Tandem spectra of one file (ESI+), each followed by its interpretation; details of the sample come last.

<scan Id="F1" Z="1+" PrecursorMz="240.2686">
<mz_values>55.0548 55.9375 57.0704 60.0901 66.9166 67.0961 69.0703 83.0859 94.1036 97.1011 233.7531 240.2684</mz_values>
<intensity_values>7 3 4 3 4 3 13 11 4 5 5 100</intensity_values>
<ion>"C4H7+" "" "C4H9+" "" "" "" "C5H9+" "C6H11+" "" "C7H13+" "" "precursor"</ion>
</scan>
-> The ion is C16H34N+. tR 427 s.

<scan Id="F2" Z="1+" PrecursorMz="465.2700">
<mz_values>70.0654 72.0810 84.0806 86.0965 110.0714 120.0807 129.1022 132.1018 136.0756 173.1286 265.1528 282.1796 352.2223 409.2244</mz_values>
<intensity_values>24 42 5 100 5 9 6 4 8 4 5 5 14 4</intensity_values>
<ion>"C4H8N+" "C4H10N+" "C5H10N+" "C5H12N+" "C5H8N3+" "C8H10N+" "C6H13N2O+" "" "C8H10NO+" "C8H17N2O2+" "" "" "C18H30N3O4+" ""</ion>
</scan>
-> Ion C23H37N4O6+, likely [M+H]+ of C23H36N4O6; structure open. Likely class: Polypeptides. tR 194 s.

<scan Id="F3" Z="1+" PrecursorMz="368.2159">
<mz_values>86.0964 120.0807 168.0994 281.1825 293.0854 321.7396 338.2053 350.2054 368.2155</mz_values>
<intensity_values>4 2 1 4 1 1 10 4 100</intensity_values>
<ion>"C5H12N+" "C8H10N+" "C7H15NNaO2+" "C13H26N2NaO3+ (loss of C3H5NO2)" "" "" "C15H29N3NaO4+ (loss of CH2O)" "C16H29N3NaO4+ (loss of H2O)" "precursor"</ion>
</scan>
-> Ion C16H31N3NaO5+, likely [M+Na]+ of C16H31N3O5; structure open. tR 192 s.
Structure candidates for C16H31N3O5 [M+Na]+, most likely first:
  COC(=O)C(CC(C)C)NC(=O)C(CC(C)C)NC(=O)C(N)CO (in silico), p=0.06
  CCC(C)C(NC(=O)C(N)CO)C(=O)NC(CC(C)C)C(=O)OC (in silico), p=0.06
  CCC(C)C(NC(=O)C(N)CO)C(=O)NC(C(=O)OC)C(C)CC (in silico), p=0.05
  CCC(C)C(NC(=O)C(CC(C)C)NC(=O)C(N)CO)C(=O)OC (in silico), p=0.05
  not listed, p=0.78

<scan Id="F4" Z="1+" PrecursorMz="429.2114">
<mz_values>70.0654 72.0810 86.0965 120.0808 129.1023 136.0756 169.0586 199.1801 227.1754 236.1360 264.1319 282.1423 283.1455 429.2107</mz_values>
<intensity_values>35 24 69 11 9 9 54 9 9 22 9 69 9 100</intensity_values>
<ion>"C4H8N+" "C4H10N+" "C5H12N+" "C8H10N+" "C6H13N2O+" "C8H10NO+" "C5H10N2NaO3+" "C11H23N2O+" "C12H23N2O2+" "C10H19N3NaO2+" "C11H19N3NaO3+" "C11H21N3NaO4+" "" "precursor"</ion>
</scan>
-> Ion C20H30N4NaO5+, likely [M+Na]+ of C20H30N4O5; structure open. Likely class: Polypeptides. tR 178 s.

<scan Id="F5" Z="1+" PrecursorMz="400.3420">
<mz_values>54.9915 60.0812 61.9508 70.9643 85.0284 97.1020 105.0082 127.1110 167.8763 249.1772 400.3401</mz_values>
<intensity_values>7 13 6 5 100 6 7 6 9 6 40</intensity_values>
<ion>"" "C3H10N+" "" "" "C4H5O2+" "C7H13+" "" "C8H15O+" "" "" "precursor"</ion>
</scan>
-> The ion is C23H46NO4+. tR 415 s.

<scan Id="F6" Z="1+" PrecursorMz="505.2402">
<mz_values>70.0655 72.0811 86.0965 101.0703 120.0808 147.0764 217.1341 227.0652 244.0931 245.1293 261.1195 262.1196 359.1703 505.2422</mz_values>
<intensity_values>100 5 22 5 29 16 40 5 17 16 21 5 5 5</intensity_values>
<ion>"C4H8N+" "C4H10N+" "C5H12N+" "C4H9N2O+" "C8H10N+" "C5H11N2O3+" "C13H17N2O+" "" "C9H14N3O5+" "C14H17N2O2+" "C9H17N4O5+" "" "C18H23N4O4+" "precursor"</ion>
</scan>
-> Ion C23H33N6O7+, likely [M+H]+ of C23H32N6O7; structure open. Likely class: Polypeptides. tR 208 s.
Structure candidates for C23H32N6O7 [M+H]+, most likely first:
  NC(=O)CCC(NC(=O)C(CC(N)=O)NC(=O)C(Cc1ccccc1)NC(=O)C1CCCN1)C(=O)O (in silico), p=0.22
  not listed, p=0.78

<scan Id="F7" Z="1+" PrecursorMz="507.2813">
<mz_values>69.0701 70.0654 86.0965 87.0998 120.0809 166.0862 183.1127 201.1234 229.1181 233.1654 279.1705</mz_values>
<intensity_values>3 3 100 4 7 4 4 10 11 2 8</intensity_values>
<ion>"" "" "C5H12N+" "" "C8H10N+" "C9H12NO2+" "C9H15N2O2+" "C9H17N2O3+" "C10H17N2O4+" "" "C15H23N2O3+"</ion>
</scan>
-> Ion C25H39N4O7+, likely [M+H]+ of C25H38N4O7; structure open. Likely class: Polypeptides. tR 210 s.

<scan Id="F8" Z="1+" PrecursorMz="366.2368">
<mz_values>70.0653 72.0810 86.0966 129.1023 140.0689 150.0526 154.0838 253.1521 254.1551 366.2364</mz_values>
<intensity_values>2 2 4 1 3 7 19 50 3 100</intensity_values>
<ion>"C4H8N+" "C4H10N+" "C5H12N+" "" "C5H11NNaO2+" "C6H9NNaO2+" "C6H13NNaO2+" "C11H22N2NaO3+" "" "precursor"</ion>
</scan>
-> Ion C17H33N3NaO4+, likely [M+Na]+ of C17H33N3O4; structure open. tR 180 s.

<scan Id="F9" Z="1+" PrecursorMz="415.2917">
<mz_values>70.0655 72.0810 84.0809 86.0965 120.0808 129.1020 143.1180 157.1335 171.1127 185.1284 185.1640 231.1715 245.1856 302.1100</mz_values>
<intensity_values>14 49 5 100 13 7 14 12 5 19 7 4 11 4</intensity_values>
<ion>"C4H8N+" "C4H10N+" "C5H10N+" "C5H12N+" "C8H10N+" "C6H13N2O+" "C7H15N2O+" "C8H17N2O+" "C8H15N2O2+" "C9H17N2O2+" "C10H21N2O+" "" "C12H25N2O3+" ""</ion>
</scan>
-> Ion C20H39N4O5+, likely [M+H]+ of C20H38N4O5; structure open. Likely class: Polypeptides. tR 181 s.
Structure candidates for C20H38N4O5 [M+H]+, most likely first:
  CCC(C)C(NC(=O)C(NC(=O)C(NC(=O)C(C)N)C(C)CC)C(C)C)C(=O)O (in silico), p=0.07
  CCC(C)C(NC(=O)C(C)N)C(=O)NC(C(=O)NC(CC(C)C)C(=O)O)C(C)C (in silico), p=0.03
  not listed, p=0.90

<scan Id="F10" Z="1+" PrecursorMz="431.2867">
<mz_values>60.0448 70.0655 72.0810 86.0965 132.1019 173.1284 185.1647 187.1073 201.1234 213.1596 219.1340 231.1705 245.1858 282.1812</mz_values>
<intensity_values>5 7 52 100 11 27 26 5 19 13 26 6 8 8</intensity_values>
<ion>"C2H6NO+" "C4H8N+" "C4H10N+" "C5H12N+" "C6H14NO2+" "C8H17N2O2+" "C10H21N2O+" "C8H15N2O3+" "C9H17N2O3+" "C11H21N2O2+" "C9H19N2O4+" "C11H23N2O3+" "C12H25N2O3+" "C14H24N3O3+"</ion>
</scan>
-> Ion C20H39N4O6+, likely [M+H]+ of C20H38N4O6; structure open. Likely class: Polypeptides. tR 183 s.

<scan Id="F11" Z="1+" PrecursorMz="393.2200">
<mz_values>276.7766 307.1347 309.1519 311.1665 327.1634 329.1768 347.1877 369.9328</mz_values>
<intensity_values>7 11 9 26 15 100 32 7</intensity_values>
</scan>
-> Not annotated. tR 493 s.

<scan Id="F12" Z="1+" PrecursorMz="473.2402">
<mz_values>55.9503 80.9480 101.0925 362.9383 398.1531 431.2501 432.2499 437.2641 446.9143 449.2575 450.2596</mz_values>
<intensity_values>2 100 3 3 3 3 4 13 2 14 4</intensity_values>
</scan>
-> Unassigned. tR 346 s.

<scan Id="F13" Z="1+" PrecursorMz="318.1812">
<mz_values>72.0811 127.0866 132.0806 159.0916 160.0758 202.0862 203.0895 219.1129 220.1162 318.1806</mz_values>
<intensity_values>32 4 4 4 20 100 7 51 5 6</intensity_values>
<ion>"C4H10N+" "C6H11N2O+" "C9H10N+" "C10H11N2+" "C10H10NO+" "C12H12NO2+" "" "C12H15N2O2+ (loss of C5H9NO)" "" "precursor"</ion>
</scan>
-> Level 3: related to the [M+H]+ ion of Val-trp, CC(C)C(N)C(=O)NC(Cc1c[nH]c2ccccc12)C(=O)O, with +CH2 (+14.0157 Da). Ion C17H24N3O3+, neutral C17H23N3O3. Likely change: one more CH2 (methylated form or homolog). The scaffold is a hypothesis. tR 193 s.

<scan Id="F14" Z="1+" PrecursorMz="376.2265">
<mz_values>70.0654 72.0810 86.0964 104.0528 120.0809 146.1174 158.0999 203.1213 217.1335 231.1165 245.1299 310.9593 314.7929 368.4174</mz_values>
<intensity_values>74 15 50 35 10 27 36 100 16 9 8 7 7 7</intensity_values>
<ion>"C4H8N+" "C4H10N+" "C5H12N+" "C4H10NS+" "C8H10N+" "C7H16NO2+" "C8H16NS+" "C9H19N2OS+" "" "C10H19N2O2S+" "" "" "" ""</ion>
</scan>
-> Ion C17H34N3O4S+, likely [M+H]+ of C17H33N3O4S; structure open. Likely class: Carboxylic acids and derivatives. tR 209 s.

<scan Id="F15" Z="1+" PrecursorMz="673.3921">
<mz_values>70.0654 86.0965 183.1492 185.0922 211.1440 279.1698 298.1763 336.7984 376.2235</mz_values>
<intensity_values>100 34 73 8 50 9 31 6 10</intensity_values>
<ion>"C4H8N+" "C5H12N+" "C10H19N2O+" "C8H13N2O3+" "C11H19N2O2+" "C15H23N2O3+" "C14H24N3O4+" "" "C20H30N3O4+"</ion>
</scan>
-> Ion C34H53N6O8+, likely [M+H]+ of C34H52N6O8; structure open. tR 265 s.

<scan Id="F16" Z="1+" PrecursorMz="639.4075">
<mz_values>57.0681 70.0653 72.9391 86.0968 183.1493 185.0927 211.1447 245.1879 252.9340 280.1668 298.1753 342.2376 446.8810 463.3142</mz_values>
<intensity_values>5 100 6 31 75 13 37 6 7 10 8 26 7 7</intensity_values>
<ion>"" "C4H8N+" "" "C5H12N+" "C10H19N2O+" "C8H13N2O3+" "C11H19N2O2+" "" "" "" "C14H24N3O4+" "" "" ""</ion>
</scan>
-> Ion C31H55N6O8+, likely [M+H]+ of C31H54N6O8; structure open. Likely class: Polypeptides. tR 235 s.

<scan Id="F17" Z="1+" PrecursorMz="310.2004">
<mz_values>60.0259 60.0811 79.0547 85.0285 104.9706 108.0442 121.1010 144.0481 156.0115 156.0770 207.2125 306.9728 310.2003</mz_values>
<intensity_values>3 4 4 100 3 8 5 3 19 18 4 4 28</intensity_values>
<ion>"" "C3H10N+" "C6H7+" "C4H5O2+" "" "C6H6NO+" "C9H13+" "" "" "" "" "" "precursor"</ion>
</scan>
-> The ion is C17H28NO4+. Likely class: Fatty Acyls. tR 235 s.

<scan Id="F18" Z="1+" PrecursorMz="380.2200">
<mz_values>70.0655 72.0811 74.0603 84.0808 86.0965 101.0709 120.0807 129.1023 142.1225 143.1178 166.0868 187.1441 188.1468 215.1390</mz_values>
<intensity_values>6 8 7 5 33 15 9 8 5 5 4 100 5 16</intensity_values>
<ion>"C4H8N+" "C4H10N+" "C3H8NO+" "C5H10N+" "C5H12N+" "C4H9N2O+" "C8H10N+" "C6H13N2O+" "C8H16NO+" "C7H15N2O+" "C9H12NO2+" "C9H19N2O2+" "" "C10H19N2O3+"</ion>
</scan>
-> Ion C19H30N3O5+, likely [M+H]+ of C19H29N3O5; structure open. Likely class: Polypeptides. tR 172 s.
Structure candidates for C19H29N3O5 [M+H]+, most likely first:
  Thr-Ile-Phe, CCC(C)C(NC(=O)C(N)C(C)O)C(=O)NC(Cc1ccccc1)C(=O)O, p=0.44
  Thr-Leu-Phe, CC(C)CC(NC(=O)C(N)C(C)O)C(=O)NC(Cc1ccccc1)C(=O)O, p=0.07
  not listed, p=0.49

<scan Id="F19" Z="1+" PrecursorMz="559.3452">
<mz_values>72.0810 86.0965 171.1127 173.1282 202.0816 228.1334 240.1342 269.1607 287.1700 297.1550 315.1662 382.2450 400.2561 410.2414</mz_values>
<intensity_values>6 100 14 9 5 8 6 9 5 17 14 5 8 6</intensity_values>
<ion>"C4H10N+" "C5H12N+" "C8H15N2O2+" "C8H17N2O2+" "C7H12N3O4+" "C10H18N3O3+" "C11H18N3O3+" "C12H21N4O3+" "" "" "C13H23N4O5+" "" "C18H34N5O5+" ""</ion>
</scan>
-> Ion C25H47N6O8+, likely [M+H]+ of C25H46N6O8; structure open. Likely class: Carboxylic acids and derivatives. tR 185 s.

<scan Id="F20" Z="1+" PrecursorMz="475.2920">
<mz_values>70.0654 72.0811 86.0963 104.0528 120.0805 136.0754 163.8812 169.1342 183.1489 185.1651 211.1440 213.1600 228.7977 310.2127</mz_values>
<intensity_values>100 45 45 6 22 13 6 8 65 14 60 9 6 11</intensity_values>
<ion>"C4H8N+" "C4H10N+" "C5H12N+" "" "C8H10N+" "C8H10NO+" "" "C9H17N2O+" "C10H19N2O+" "C10H21N2O+" "C11H19N2O2+" "C11H21N2O2+" "" "C16H28N3O3+"</ion>
</scan>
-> Ion C25H39N4O5+, likely [M+H]+ of C25H38N4O5; structure open. Likely class: Polypeptides. tR 207 s.
Structure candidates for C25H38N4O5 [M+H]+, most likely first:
  CCC(C)C(NC(=O)C1CCCN1C(=O)C(N)Cc1ccccc1)C(=O)NC(C(=O)O)C(C)C, p=0.08
  CC(C)CC(NC(=O)C1CCCN1C(=O)C(N)Cc1ccccc1)C(=O)NC(C(=O)O)C(C)C (in silico), p=0.07
  not listed, p=0.85

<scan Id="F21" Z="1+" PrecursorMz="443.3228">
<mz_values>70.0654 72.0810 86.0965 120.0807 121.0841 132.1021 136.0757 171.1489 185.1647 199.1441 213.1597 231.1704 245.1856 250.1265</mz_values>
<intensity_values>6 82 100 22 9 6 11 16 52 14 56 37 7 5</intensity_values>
<ion>"C4H8N+" "C4H10N+" "C5H12N+" "C8H10N+" "" "C6H14NO2+" "C8H10NO+" "C9H19N2O+" "C10H21N2O+" "C10H19N2O2+" "C11H21N2O2+" "C11H23N2O3+" "C12H25N2O3+" ""</ion>
</scan>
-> Ion C22H43N4O5+, likely [M+H]+ of C22H42N4O5; structure open. Likely class: Polypeptides. tR 193 s.

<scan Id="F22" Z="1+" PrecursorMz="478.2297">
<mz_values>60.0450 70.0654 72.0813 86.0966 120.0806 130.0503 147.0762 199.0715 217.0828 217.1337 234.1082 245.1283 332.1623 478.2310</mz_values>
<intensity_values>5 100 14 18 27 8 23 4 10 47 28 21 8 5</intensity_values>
<ion>"C2H6NO+" "C4H8N+" "C4H10N+" "C5H12N+" "C8H10N+" "C5H8NO3+" "C5H11N2O3+" "C8H11N2O4+" "C8H13N2O5+" "C13H17N2O+" "C8H16N3O5+" "C14H17N2O2+" "" "precursor"</ion>
</scan>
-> Ion C22H32N5O7+, likely [M+H]+ of C22H31N5O7; structure open. Likely class: Polypeptides. tR 206 s.
Structure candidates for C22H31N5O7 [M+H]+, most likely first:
  NC(=O)CCC(NC(=O)C(CO)NC(=O)C(Cc1ccccc1)NC(=O)C1CCCN1)C(=O)O (in silico), p=0.22
  not listed, p=0.78

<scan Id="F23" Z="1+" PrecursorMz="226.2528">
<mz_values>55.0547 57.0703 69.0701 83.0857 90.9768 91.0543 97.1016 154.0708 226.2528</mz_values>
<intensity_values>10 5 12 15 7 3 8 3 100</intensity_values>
<ion>"C4H7+" "C4H9+" "C5H9+" "C6H11+" "" "" "C7H13+" "" "precursor"</ion>
</scan>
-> The ion is C15H32N+. tR 397 s.

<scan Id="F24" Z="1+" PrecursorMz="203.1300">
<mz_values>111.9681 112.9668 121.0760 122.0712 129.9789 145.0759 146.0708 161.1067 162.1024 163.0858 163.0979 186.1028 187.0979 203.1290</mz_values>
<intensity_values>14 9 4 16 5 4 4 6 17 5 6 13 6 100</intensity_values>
<ion>"" "" "C7H9N2+ (loss of C4H6N2)" "C6H8N3+ (loss of C5H7N)" "" "C9H9N2+ (loss of C2H6N2)" "C8H8N3+ (loss of C3H7N)" "C10H13N2+ (loss of CH2N2)" "C9H12N3+ (loss of C2H3N)" "" "C8H11N4+ (loss of C3H4)" "C11H12N3+ (loss of NH3)" "C10H11N4+ (loss of CH4)" "precursor"</ion>
</scan>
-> The ion is C11H15N4+. tR 710 s.

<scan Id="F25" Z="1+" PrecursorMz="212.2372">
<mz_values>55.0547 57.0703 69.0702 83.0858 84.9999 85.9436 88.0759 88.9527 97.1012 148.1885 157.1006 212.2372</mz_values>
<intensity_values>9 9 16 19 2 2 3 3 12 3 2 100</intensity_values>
<ion>"C4H7+" "C4H9+" "C5H9+" "C6H11+" "" "" "" "" "C7H13+" "" "" "precursor"</ion>
</scan>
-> The ion is C14H30N+. tR 377 s.

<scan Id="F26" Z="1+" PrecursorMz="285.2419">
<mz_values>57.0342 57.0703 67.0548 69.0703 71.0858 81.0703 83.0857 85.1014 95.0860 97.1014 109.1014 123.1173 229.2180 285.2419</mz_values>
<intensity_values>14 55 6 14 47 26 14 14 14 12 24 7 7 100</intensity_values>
<ion>"C3H5O+" "C4H9+" "C5H7+" "C5H9+" "C5H11+" "C6H9+" "C6H11+" "C6H13+" "C7H11+" "C7H13+" "C8H13+" "C9H15+" "" "precursor"</ion>
</scan>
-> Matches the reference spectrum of MG 14:0: C17H34O4, ion [M+H-H2O]+. The spectrum gives chain length, not branching or attachment site. Class: monoacylglycerol. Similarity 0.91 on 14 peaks. tR 350 s.

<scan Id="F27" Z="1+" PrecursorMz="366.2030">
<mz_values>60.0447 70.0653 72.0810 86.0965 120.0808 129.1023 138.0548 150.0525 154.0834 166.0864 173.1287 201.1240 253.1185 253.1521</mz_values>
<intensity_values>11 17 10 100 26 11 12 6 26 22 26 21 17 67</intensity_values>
<ion>"C2H6NO+" "C4H8N+" "C4H10N+" "C5H12N+" "C8H10N+" "C6H13N2O+" "C7H8NO2+" "" "" "C9H12NO2+" "C8H17N2O2+" "C9H17N2O3+" "C12H17N2O4+" ""</ion>
</scan>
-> Ion C18H28N3O5+, likely [M+H]+ of C18H27N3O5; structure open. Likely class: Polypeptides. tR 172 s.
Structure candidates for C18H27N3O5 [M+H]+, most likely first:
  Ile-Ser-Phe, CCC(C)C(N)C(=O)NC(CO)C(=O)NC(Cc1ccccc1)C(=O)O, p=0.50
  Leu-Ser-Phe, CC(C)CC(N)C(=O)NC(CO)C(=O)NC(Cc1ccccc1)C(=O)O, p=0.12
  not listed, p=0.38

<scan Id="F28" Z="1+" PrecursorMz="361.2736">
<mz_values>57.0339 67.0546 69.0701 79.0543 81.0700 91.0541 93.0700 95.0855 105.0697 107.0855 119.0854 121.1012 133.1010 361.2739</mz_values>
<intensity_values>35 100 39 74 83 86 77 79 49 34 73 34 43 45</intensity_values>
<ion>"C3H5O+" "C5H7+" "C5H9+" "C6H7+" "C6H9+" "C7H7+" "C7H9+" "C7H11+" "C8H9+" "C8H11+" "C9H11+" "C9H13+" "C10H13+" "precursor"</ion>
</scan>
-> The ion is C23H37O3+. tR 356 s.

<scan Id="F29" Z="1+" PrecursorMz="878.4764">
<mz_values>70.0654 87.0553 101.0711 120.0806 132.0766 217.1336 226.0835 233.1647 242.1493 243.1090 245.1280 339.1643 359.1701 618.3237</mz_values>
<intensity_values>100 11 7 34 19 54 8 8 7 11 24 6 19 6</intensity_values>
<ion>"C4H8N+" "C3H7N2O+" "C4H9N2O+" "C8H10N+" "C4H10N3O2+" "C13H17N2O+" "C10H8N7+" "C14H21N2O+" "C11H20N3O3+" "C9H15N4O4+" "C14H17N2O2+" "C14H27O9+" "" "C29H44N7O8+"</ion>
</scan>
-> Ion C44H64N9O10+, likely [M+H]+ of C44H63N9O10; structure open. tR 228 s.

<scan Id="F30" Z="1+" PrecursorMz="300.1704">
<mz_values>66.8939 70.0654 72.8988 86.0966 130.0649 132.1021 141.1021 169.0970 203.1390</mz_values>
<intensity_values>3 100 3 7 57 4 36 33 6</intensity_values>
<ion>"" "C4H8N+" "" "C5H12N+" "C9H8N+" "C6H14NO2+" "C7H13N2O+" "C8H13N2O2+" ""</ion>
</scan>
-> Ion formula probably C17H22N3O2+. tR 208 s.

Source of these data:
Organism or sample type: Rattus
Acquired on: Q Exactive
Preparation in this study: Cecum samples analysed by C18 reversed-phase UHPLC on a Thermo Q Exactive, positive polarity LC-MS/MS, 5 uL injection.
Material: cecum
Method: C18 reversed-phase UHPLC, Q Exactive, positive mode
Data set: SEED - Rat Cecum
